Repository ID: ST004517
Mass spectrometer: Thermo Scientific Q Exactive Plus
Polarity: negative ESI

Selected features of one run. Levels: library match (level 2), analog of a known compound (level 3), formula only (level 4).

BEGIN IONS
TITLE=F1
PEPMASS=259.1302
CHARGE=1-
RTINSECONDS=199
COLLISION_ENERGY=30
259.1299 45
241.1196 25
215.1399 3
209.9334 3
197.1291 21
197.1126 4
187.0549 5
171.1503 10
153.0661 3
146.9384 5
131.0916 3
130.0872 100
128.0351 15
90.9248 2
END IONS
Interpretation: Ion C11H19N2O5-, likely [M-H]- of C11H20N2O5; structure open. Likely class: Carboxylic acids and derivatives.
Possible structures for C11H20N2O5 [M-H]- (probability): 0.18 Glu-Leu, CC(C)CC(NC(=O)C(N)CCC(=O)O)C(=O)O; 0.11 glutamylisoleucine, CCC(C)C(NC(=O)C(N)CCC(=O)O)C(=O)O; 0.71 other
Peak assignments: 128.0351 C5H6NO3-; 130.0872 C6H12NO2-; 171.1503 C9H19N2O- (C2O4 lost); 197.1291 C10H17N2O2- (CH2O3 lost); 241.1196 C11H17N2O4- (H2O lost); 259.1299 C11H19N2O5- precursor

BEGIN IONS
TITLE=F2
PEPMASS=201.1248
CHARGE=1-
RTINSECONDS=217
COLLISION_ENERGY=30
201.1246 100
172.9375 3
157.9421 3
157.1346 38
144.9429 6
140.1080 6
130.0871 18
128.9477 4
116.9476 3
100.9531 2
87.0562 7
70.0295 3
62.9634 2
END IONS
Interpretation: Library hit: Ala-Leu; C9H18N2O3; [M-H]-; N(=C(O)C(C)N)C(CC(C)C)C(=O)O. The spectrum does not separate it from Ala-Ile (CCC(C)C(NC(=O)C(C)N)C(=O)O). Class: Carboxylic acids and derivatives.
Peak assignments: 70.0295 C3H4NO-; 87.0562 C3H7N2O-; 130.0871 C6H12NO2- (C3H5NO lost); 140.1080 C8H14NO- (CH3NO2 lost); 157.1346 C8H17N2O- (CO2 lost); 201.1246 C9H17N2O3- precursor

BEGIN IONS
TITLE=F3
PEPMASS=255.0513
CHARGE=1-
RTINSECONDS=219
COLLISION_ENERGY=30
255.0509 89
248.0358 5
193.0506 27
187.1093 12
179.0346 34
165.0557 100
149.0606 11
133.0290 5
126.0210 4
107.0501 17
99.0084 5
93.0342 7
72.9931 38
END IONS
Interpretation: [M-H]- of Piscidic Acid (C11H12O7); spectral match. O=C(O)C(O)C(O)(Cc1ccc(O)cc1)C(=O)O Regioisomers cannot be ruled out by MS2. Compound class: Phenylpropanoids and polyketides / Phenylpropanoic acids.
Peak assignments: 72.9931 C2HO3-; 93.0342 C6H5O- (piece *c1ccc(O)cc1); 99.0084 C4H3O3-; 107.0501 C7H7O- (piece *Cc1ccc(O)cc1); 133.0290 C8H5O2-; 149.0606 C9H9O2-; 165.0557 C9H9O3- (C2H2O4 lost); 179.0346 C9H7O4- (piece *C(O)(Cc1ccc(O)cc1)C(=O)O); 193.0506 C10H9O4- (CH2O3 lost); 255.0509 C11H11O7- precursor

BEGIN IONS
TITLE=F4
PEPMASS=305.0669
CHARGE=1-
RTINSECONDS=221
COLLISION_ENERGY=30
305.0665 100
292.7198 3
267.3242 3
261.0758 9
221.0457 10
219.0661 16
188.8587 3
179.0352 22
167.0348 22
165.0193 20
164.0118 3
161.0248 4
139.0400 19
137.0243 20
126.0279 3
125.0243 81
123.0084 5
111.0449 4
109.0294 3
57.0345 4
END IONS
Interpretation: Neutral formula C15H14O7 ([M-H]-); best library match Epigallocatechin, SMILES Oc1cc(O)c2c(c1)OC(c1cc(O)c(O)c(O)c1)C(O)C2. Class: Flavonoids.
Peak assignments: 109.0294 C6H5O2-; 125.0243 C6H5O3- (piece *c1cc(O)c(O)c(O)c1); 137.0243 C7H5O3-; 139.0400 C7H7O3-; 165.0193 C8H5O4-; 167.0348 C8H7O4-; 179.0352 C9H7O4- (piece *C1Oc2cc(O)cc(O)c2CC1O); 219.0661 C12H11O4- (C3H2O3 lost); 221.0457 C11H9O5- (C4H4O2 lost); 261.0758 C14H13O5- (CO2 lost); 305.0665 C15H13O7- precursor

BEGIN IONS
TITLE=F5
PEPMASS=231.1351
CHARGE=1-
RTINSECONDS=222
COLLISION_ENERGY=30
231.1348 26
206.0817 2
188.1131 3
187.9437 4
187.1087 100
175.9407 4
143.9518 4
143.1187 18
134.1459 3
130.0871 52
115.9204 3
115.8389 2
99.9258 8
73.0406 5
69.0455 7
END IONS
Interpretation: Ion C10H19N2O4-, likely [M-H]- of C10H20N2O4; structure open. Likely class: Carboxylic acids and derivatives.
Possible structures for C10H20N2O4 [M-H]- (probability): 0.30 Threonylleucine, CC(C)CC(NC(=O)C(N)C(C)O)C(=O)O; 0.20 Thr-Ile, CCC(C)C(NC(=O)C(N)C(C)O)C(=O)O; 0.50 other
Peak assignments: 69.0455 C3H5N2-; 73.0406 C2H5N2O-; 130.0871 C6H12NO2-; 143.1187 C7H15N2O- (C3H4O3 lost); 187.1087 C8H15N2O3- (C2H4O lost); 231.1348 C10H19N2O4- precursor

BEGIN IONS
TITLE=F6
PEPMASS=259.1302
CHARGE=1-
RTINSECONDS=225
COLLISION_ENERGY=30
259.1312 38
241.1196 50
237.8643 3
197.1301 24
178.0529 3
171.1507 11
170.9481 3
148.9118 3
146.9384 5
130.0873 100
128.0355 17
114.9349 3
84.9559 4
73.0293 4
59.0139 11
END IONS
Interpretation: Ion C11H19N2O5-, likely [M-H]- of C11H20N2O5; structure open. Likely class: Carboxylic acids and derivatives.
Possible structures for C11H20N2O5 [M-H]- (probability): 0.18 Glu-Leu, CC(C)CC(NC(=O)C(N)CCC(=O)O)C(=O)O; 0.11 glutamylisoleucine, CCC(C)C(NC(=O)C(N)CCC(=O)O)C(=O)O; 0.71 other
Peak assignments: 59.0139 C2H3O2-; 73.0293 C3H5O2-; 128.0355 C5H6NO3-; 130.0873 C6H12NO2-; 171.1507 C9H19N2O- (C2O4 lost); 197.1301 C10H17N2O2- (CH2O3 lost); 241.1196 C11H17N2O4- (H2O lost); 259.1312 C11H19N2O5- precursor

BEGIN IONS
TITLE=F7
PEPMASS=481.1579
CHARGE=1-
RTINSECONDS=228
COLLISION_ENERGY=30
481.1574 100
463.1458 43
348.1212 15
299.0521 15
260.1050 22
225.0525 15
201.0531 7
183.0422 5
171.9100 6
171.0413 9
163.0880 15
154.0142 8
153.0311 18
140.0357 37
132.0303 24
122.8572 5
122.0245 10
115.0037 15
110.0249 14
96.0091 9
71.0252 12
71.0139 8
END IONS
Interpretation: Formula only (level 4): ion C19H20F3N8O4-; adduct uncertain.
Peak assignments: 71.0139 C3H3O2-; 71.0252 C2H3N2O-; 96.0091 C4H2NO2-; 115.0037 C4H3O4-; 122.0245 C6H4NO2-; 132.0303 C4H6NO4-; 154.0142 C6H4NO4-; 171.0413 C6H7N2O4-; 260.1050 C10H15FN3O4-; 348.1212 C17H14N7O2-; 463.1458 C19H18F3N8O3- (H2O lost); 481.1574 C19H20F3N8O4- precursor

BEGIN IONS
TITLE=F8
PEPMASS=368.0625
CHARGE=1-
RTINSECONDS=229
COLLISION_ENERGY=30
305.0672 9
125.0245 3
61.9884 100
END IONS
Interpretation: Level 4: C15H14NO10-.

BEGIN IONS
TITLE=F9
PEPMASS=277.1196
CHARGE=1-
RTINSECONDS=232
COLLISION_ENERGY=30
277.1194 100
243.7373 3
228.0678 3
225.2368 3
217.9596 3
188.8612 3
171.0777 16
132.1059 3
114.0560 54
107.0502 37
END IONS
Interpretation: The ion is C14H17N2O4-. Likely class: Carboxylic acids and derivatives.
Peak assignments: 107.0502 C7H7O-; 114.0560 C5H8NO2-; 171.0777 C7H11N2O3-; 277.1194 C14H17N2O4- precursor

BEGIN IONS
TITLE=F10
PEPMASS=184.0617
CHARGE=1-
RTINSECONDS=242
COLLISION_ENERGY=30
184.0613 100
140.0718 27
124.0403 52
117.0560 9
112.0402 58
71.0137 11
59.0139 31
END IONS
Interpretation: The ion is C8H10NO4-.
Peak assignments: 59.0139 C2H3O2-; 71.0137 C3H3O2-; 112.0402 C5H6NO2- (C3H4O2 lost); 117.0560 C5H9O3- (C3HNO lost); 124.0403 C6H6NO2- (C2H4O2 lost); 140.0718 C7H10NO2- (CO2 lost); 184.0613 C8H10NO4- precursor

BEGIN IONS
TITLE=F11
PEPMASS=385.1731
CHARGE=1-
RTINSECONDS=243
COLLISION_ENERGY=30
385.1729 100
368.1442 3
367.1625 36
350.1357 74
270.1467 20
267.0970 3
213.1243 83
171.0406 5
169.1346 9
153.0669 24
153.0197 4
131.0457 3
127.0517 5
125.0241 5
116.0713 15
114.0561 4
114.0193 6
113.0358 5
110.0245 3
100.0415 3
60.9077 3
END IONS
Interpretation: Ion C16H25N4O7-, likely [M-H]- of C16H26N4O7; structure open. Likely class: Polypeptides.
Possible structures for C16H26N4O7 [M-H]- (probability): 0.21 CC(C)C(NC(=O)C1CCCN1C(=O)CNC(=O)C(N)CC(=O)O)C(=O)O (in silico); 0.79 other
Peak assignments: 113.0358 C4H5N2O2-; 114.0193 C4H4NO3-; 114.0561 C5H8NO2-; 116.0713 C5H10NO2-; 125.0241 C6H5O3-; 127.0517 C5H7N2O2-; 153.0197 C7H5O4-; 153.0669 C7H9N2O2-; 169.1346 C9H17N2O-; 171.0406 C6H7N2O4-; 213.1243 C10H17N2O3-; 270.1467 C12H20N3O4-; 350.1357 C16H20N3O6- (H2O + NH3 lost); 367.1625 C16H23N4O6- (H2O lost); 385.1729 C16H25N4O7- precursor

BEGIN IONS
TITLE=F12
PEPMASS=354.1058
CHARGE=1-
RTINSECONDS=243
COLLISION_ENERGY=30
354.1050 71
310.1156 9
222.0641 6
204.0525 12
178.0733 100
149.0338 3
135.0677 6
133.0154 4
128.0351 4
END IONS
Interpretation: Ion C13H16N5O7-, likely [M-H]- of C13H17N5O7; structure open. Likely class: Purine nucleosides.
Possible structures for C13H17N5O7 [M-H]- (probability): 0.17 CC(Nc1nc(O)c2ncn(C3OC(CO)C(O)C3O)c2n1)C(=O)O; 0.03 CC(C(=O)O)C12N=CN(C3OC(CO)C(O)C3O)C1=NC(=N)NC2=O; 0.80 other
Peak assignments: 135.0677 C6H7N4-; 178.0733 C7H8N5O-; 204.0525 C8H6N5O2-; 310.1156 C12H16N5O5- (CO2 lost); 354.1050 C13H16N5O7- precursor

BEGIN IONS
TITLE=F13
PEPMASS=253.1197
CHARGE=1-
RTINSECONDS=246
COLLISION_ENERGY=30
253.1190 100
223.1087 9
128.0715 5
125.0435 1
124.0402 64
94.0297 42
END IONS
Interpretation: Ion C12H17N2O4-, likely [M-H]- of C12H18N2O4; structure open.
Possible structures for C12H18N2O4 [M-H]- (probability): 0.23 pyrraline, NC(CCCCn1c(C=O)ccc1CO)C(=O)O; 0.06 Pyridosine, Cc1cc(=O)c(O)cn1CCCCC(N)C(=O)O; 0.03 NC(CCCC[n+]1cc([O-])cc(CO)c1)C(=O)O; 0.03 CCCCC(Nn1c(C=O)ccc1CO)C(=O)O; 0.65 other
Peak assignments: 94.0297 C5H4NO-; 124.0402 C6H6NO2-; 128.0715 C6H10NO2-; 223.1087 C11H15N2O3- (CH2O lost); 253.1190 C12H17N2O4- precursor

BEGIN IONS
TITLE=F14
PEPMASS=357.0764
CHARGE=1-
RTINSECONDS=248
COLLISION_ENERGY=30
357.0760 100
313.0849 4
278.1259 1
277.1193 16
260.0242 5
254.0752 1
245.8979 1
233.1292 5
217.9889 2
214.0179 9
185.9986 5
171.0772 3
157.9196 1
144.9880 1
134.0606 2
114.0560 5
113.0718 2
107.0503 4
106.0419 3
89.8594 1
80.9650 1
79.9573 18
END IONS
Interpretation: Ion C14H17N2O7S-, likely [M-H]- of C14H18N2O7S; structure open. Likely class: Carboxylic acids and derivatives.
Possible structures for C14H18N2O7S [M-H]- (probability): 0.19 NC(Cc1ccc(OS(=O)(=O)O)cc1)C(=O)N1CCCC1C(=O)O (in silico); 0.81 other
Peak assignments: 80.9650 HO3S-; 106.0419 C7H6O-•; 107.0503 C7H7O-; 113.0718 C5H9N2O-; 114.0560 C5H8NO2-; 134.0606 C8H8NO-; 171.0772 C7H11N2O3-; 185.9986 C7H6O4S-•; 214.0179 C8H8NO4S-; 233.1292 C13H17N2O2-; 260.0242 C9H10NO6S- (C5H7NO lost); 277.1193 C14H17N2O4- (SO3 lost); 357.0760 C14H17N2O7S- precursor

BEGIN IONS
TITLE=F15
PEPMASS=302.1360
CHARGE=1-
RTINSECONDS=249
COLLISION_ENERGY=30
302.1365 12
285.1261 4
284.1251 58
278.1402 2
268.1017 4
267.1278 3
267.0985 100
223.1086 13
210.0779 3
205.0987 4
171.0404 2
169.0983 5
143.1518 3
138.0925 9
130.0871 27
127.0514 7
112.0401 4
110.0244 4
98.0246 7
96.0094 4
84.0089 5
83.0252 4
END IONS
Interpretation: Ion C12H20N3O6-, likely [M-H]- of C12H21N3O6; structure open. Likely class: Polypeptides.
Possible structures for C12H21N3O6 [M-H]- (probability): 0.18 Asp-Gly-Leu, CC(C)CC(NC(=O)CNC(=O)C(N)CC(=O)O)C(=O)O; 0.08 Asp-Gly-Ile, CCC(C)C(NC(=O)CNC(=O)C(N)CC(=O)O)C(=O)O; 0.74 other
Peak assignments: 84.0089 C3H2NO2-; 98.0246 C4H4NO2-; 110.0244 C5H4NO2-; 127.0514 C5H7N2O2-; 130.0871 C6H12NO2-; 138.0925 C8H12NO-; 169.0983 C8H13N2O2-; 205.0987 C11H13N2O2- (CH7NO4 lost); 223.1086 C11H15N2O3- (CH5NO3 lost); 267.0985 C12H15N2O5- (H2O + NH3 lost); 284.1251 C12H18N3O5- (H2O lost); 302.1365 C12H20N3O6- precursor

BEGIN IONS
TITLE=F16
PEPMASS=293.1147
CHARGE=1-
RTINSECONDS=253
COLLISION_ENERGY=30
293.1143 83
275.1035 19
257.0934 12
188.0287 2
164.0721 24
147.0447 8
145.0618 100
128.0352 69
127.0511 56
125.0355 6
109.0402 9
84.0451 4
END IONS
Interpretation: The ion is C14H17N2O5-.
Peak assignments: 109.0402 C5H5N2O-; 125.0355 C5H5N2O2-; 127.0511 C5H7N2O2-; 128.0352 C5H6NO3-; 145.0618 C5H9N2O3-; 147.0447 C9H7O2-; 164.0721 C9H10NO2-; 257.0934 C14H13N2O3- (2 H2O lost); 275.1035 C14H15N2O4- (H2O lost); 293.1143 C14H17N2O5- precursor

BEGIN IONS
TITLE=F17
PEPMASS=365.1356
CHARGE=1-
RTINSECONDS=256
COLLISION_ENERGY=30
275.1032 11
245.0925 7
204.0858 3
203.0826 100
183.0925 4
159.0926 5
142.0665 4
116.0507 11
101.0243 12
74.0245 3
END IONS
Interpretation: Ion C17H21N2O7-, likely [M-H]- of C17H22N2O7; structure open. Likely class: Carboxylic acids and derivatives.
Possible structures for C17H22N2O7 [M-H]- (probability): 0.07 1-beta-D-Glucopyranosyl-L-tryptophan, NC(Cc1cn(C2OC(CO)C(O)C(O)C2O)c2ccccc12)C(=O)O; 0.05 N-(1-Deoxy-1-fructosyl)tryptophan, O=C(O)C(Cc1c[nH]c2ccccc12)NCC1(O)OC(CO)C(O)C1O; 0.05 NC(Cc1c[nH]c2ccccc12)C(=O)OCC1OC(O)C(O)C(O)C1O; 0.03 NC(Cc1c[nH]c2ccccc12)C(=O)OCC1OC(O)(CO)C(O)C1O; 0.03 NC(Cc1c[nH]c2ccccc12)C(=O)OC1C(O)OC(CO)C(O)C1O; 0.77 other
Peak assignments: 101.0243 C4H5O3-; 116.0507 C8H6N-; 159.0926 C10H11N2-; 183.0925 C12H11N2-; 203.0826 C11H11N2O2-; 245.0925 C13H13N2O3-; 275.1032 C14H15N2O4- (C3H6O3 lost)

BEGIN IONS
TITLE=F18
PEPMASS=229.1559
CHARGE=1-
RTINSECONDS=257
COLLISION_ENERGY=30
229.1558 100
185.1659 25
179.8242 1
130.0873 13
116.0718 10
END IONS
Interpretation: Ion C11H21N2O3-, likely [M-H]- of C11H22N2O3; structure open. Likely class: Carboxylic acids and derivatives.
Possible structures for C11H22N2O3 [M-H]- (probability): 0.24 Valylleucine, CC(C)CC(NC(=O)C(N)C(C)C)C(=O)O; 0.15 ValylIsoleucine, CCC(C)C(NC(=O)C(N)C(C)C)C(=O)O; 0.03 Leucylvaline, CC(C)CC(N)C(=O)NC(C(=O)O)C(C)C; 0.58 other
Peak assignments: 116.0718 C5H10NO2-; 130.0873 C6H12NO2- (C5H9NO lost); 185.1659 C10H21N2O- (CO2 lost); 229.1558 C11H21N2O3- precursor

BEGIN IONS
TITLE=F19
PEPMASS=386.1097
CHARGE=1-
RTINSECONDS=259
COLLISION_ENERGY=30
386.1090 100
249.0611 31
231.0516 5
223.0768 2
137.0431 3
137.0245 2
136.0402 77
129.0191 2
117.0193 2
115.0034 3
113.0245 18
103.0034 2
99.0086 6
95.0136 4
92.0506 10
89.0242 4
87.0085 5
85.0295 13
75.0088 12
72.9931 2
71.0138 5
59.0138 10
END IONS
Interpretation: The ion is C16H20NO10-. Likely class: Organooxygen compounds.
Peak assignments: 59.0138 C2H3O2-; 71.0138 C3H3O2-; 75.0088 C2H3O3-; 85.0295 C4H5O2-; 87.0085 C3H3O3-; 89.0242 C3H5O3-; 92.0506 C6H6N-; 95.0136 C5H3O2-; 99.0086 C4H3O3-; 113.0245 C5H5O3-; 136.0402 C7H6NO2-; 231.0516 C9H11O7-; 249.0611 C9H13O8-; 386.1090 C16H20NO10- precursor

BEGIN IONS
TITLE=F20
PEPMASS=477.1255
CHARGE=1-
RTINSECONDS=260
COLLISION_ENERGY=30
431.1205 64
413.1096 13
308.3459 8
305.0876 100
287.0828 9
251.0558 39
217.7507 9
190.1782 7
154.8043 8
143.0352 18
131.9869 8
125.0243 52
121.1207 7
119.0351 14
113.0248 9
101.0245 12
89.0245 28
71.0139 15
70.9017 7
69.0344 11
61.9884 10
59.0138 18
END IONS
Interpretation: The ion is C19H25O14-.
Peak assignments: 59.0138 C2H3O2-; 69.0344 C4H5O-; 71.0139 C3H3O2-; 89.0245 C3H5O3-; 101.0245 C4H5O3-; 113.0248 C5H5O3-; 119.0351 C4H7O4-; 125.0243 C6H5O3-; 143.0352 C6H7O4-; 251.0558 C12H11O6-; 305.0876 C12H17O9-; 413.1096 C18H21O11- (CH2O2 + H2O lost); 431.1205 C18H23O12- (CH2O2 lost)
